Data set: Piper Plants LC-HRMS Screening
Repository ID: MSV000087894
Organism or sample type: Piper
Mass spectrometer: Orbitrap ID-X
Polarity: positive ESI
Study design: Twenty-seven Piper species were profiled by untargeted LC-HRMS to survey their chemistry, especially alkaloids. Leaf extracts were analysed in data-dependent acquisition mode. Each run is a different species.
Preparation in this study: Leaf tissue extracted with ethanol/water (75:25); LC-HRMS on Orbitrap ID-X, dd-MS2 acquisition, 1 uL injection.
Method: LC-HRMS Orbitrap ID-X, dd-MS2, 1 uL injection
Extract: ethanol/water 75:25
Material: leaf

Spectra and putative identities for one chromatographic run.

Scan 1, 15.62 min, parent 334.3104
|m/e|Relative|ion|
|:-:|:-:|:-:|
|67.054|0.827|C5H7+|
|69.070|0.446|C5H9+|
|70.065|0.068|C4H8N+|
|72.044|0.054|C3H6NO+|
|72.081|0.439|C4H10N+|
|74.096|0.101|C4H12N+|
|79.054|0.235|C6H7+|
|81.033|0.218|C5H5O+|
|81.070|1.000|C6H9+|
|83.085|0.233|C6H11+|
|91.054|0.081|C7H7+|
|93.070|0.257|C7H9+|
|95.049|0.098|C6H7O+|
|95.085|0.796|C7H11+|
|97.101|0.094|C7H13+|
|98.060|0.481|C5H8NO+|
|105.070|0.077|C8H9+|
|107.085|0.215|C8H11+|
|109.101|0.347|C8H13+|
|110.060|0.083|C6H8NO+|
|112.075|0.063|C6H10NO+|
|121.065|0.056|C8H9O+|
|121.101|0.215|C9H13+|
|123.117|0.136|C9H15+|
|126.092|0.062|C7H12NO+|
|128.107|0.083|C7H14NO+|
|131.086|0.046|C10H11+|
|135.117|0.086|C10H15+|
|137.132|0.046|C10H17+|
|140.107|0.078|C8H14NO+|
|145.102|0.045|C11H13+|
|147.044|0.101||
|154.122|0.086|C9H16NO+|
|166.123|0.054|C10H16NO+|
|168.138|0.060|C10H18NO+|
|334.310|0.414|C22H40NO+ precursor|
Interpretation: The ion is C22H40NO+. Estimated probability 1.00.

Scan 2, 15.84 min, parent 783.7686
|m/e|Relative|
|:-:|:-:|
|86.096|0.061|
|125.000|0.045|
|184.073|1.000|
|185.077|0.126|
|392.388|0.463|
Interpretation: No confident match or formula.

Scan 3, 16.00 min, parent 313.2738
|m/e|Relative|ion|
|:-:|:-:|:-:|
|60.044|0.064||
|67.054|0.476|C5H7+|
|69.070|0.432|C5H9+|
|71.085|1.000|C5H11+|
|76.076|0.033||
|79.054|0.063|C6H7+|
|81.070|0.688|C6H9+|
|83.085|0.368|C6H11+|
|85.101|0.363|C6H13+|
|89.059|0.222||
|93.070|0.068|C7H9+|
|95.085|0.815|C7H11+|
|97.101|0.179|C7H13+|
|103.075|0.109|C5H11O2+|
|109.101|0.377|C8H13+|
|118.985|0.035||
|120.874|0.034||
|121.102|0.057|C9H13+|
|123.117|0.073|C9H15+|
|132.988|0.035||
|154.123|0.194||
|194.082|0.034||
|224.188|0.040||
|248.217|0.034||
Interpretation: The ion is C19H37O3+. Likely class: Glycerolipids. Estimated probability 1.00.

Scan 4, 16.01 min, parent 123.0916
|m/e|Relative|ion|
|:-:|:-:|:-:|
|53.038|0.013|C4H5+ loss of C3H6N2|
|54.034|0.008|C3H4N+ loss of C4H7N|
|54.042|0.008||
|55.054|0.044|C4H7+ loss of C3H4N2|
|65.038|0.019||
|67.041|0.048||
|67.054|0.028||
|79.054|0.042||
|80.049|0.021|C5H6N+ loss of C2H5N|
|80.057|0.052||
|81.070|0.027||
|82.065|0.307|C5H8N+ loss of C2H3N|
|95.049|0.008||
|108.068|0.025||
|108.076|0.014||
|123.091|1.000|C7H11N2+ precursor|
Interpretation: Formula C7H10N2, ion [M+H]+. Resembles 2,3,5-Trimethylpyrazine (Cc1cnc(C)c(C)n1) but not peak for peak; possibly an isomer.

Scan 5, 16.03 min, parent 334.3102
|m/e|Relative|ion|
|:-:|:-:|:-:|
|67.054|0.161|C5H7+|
|69.069|0.122|C5H9+|
|70.065|0.137|C4H8N+|
|72.080|0.995|C4H10N+|
|79.054|0.030||
|81.069|0.249|C6H9+|
|83.085|0.091|C6H11+|
|93.069|0.030||
|95.085|0.171|C7H11+|
|97.101|0.043|C7H13+|
|98.060|1.000|C5H8NO+|
|109.101|0.116|C8H13+|
|110.096|0.030||
|114.091|0.056|C6H12NO+|
|121.101|0.021||
|123.116|0.036||
|124.075|0.101|C7H10NO+|
|126.091|0.071|C7H12NO+|
|133.101|0.022||
|139.099|0.030||
|140.107|0.035||
|147.043|0.020||
|152.106|0.070|C9H14NO+|
|236.202|0.021||
|250.218|0.025||
|334.310|0.606|C22H40NO+ precursor|
Interpretation: The ion is C22H40NO+. Estimated probability 1.00.

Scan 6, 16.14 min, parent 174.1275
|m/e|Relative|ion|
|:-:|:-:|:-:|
|55.054|0.051||
|57.070|0.110|C4H9+|
|67.054|0.044||
|79.054|0.062|C6H7+ loss of C6H9N|
|81.070|0.078||
|86.060|0.031||
|91.054|0.169|C7H7+ loss of C5H9N|
|95.049|0.026||
|106.065|0.233|C7H8N+ loss of C5H8|
|117.057|0.164|C8H7N+•|
|118.065|0.687|C8H8N+ loss of C4H8|
|130.065|0.154|C9H8N+ loss of C3H8|
|131.073|0.123|C9H9N+•|
|132.080|1.000|C9H10N+ loss of C3H6|
|144.081|0.339|C10H10N+ loss of C2H6|
|145.088|0.298|C10H11N+•|
|146.096|0.044|C10H12N+ loss of C2H4|
|158.096|0.173|C11H12N+ loss of CH4|
|159.104|0.234|C11H13N+•|
|174.128|0.410|C12H16N+ precursor|
Interpretation: Putatively 2,2,4-Trimethyl-1,2-dihydroquinoline (C12H15N, [M+H]+): CC1=CC(C)(C)Nc2ccccc21

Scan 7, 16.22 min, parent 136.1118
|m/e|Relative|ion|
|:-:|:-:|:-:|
|55.018|0.018||
|55.054|0.026|C4H7+ loss of C5H7N|
|65.038|0.013||
|67.054|0.116|C5H7+ loss of C4H7N|
|68.049|0.023|C4H6N+ loss of C5H8|
|79.054|0.022|C6H7+ loss of C3H7N|
|80.057|0.021||
|91.054|0.039|C7H7+ loss of C2H7N|
|93.057|0.023||
|93.070|0.022|C7H9+ loss of C2H5N|
|94.065|0.014||
|95.049|0.010||
|95.085|0.016||
|107.073|0.017||
|108.081|0.013||
|109.010|0.027||
|109.076|0.035||
|119.035|0.014||
|120.081|0.029|C8H10N+ loss of CH4|
|121.088|0.480|C8H11N+•|
|136.112|1.000|C9H14N+ precursor|
Interpretation: The ion is C9H14N+. Estimated probability 1.00.

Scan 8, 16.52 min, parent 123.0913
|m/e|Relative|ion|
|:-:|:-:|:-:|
|53.039|0.011|C4H5+ loss of C3H6N2|
|55.054|0.049|C4H7+ loss of C3H4N2|
|65.039|0.018||
|67.042|0.052||
|67.054|0.021||
|79.054|0.037||
|80.050|0.025|C5H6N+ loss of C2H5N|
|80.058|0.048||
|81.070|0.023||
|82.065|0.320|C5H8N+ loss of C2H3N|
|95.049|0.008||
|96.081|0.007|C6H10N+ loss of HCN|
|107.068|0.007||
|108.069|0.020||
|108.077|0.015||
|123.092|1.000|C7H11N2+ precursor|
Interpretation: Formula C7H10N2, ion [M+H]+. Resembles 2,3,5-Trimethylpyrazine (c1(C)cnc(C)c(C)n1) but not peak for peak; possibly an isomer. Class: Diazines.
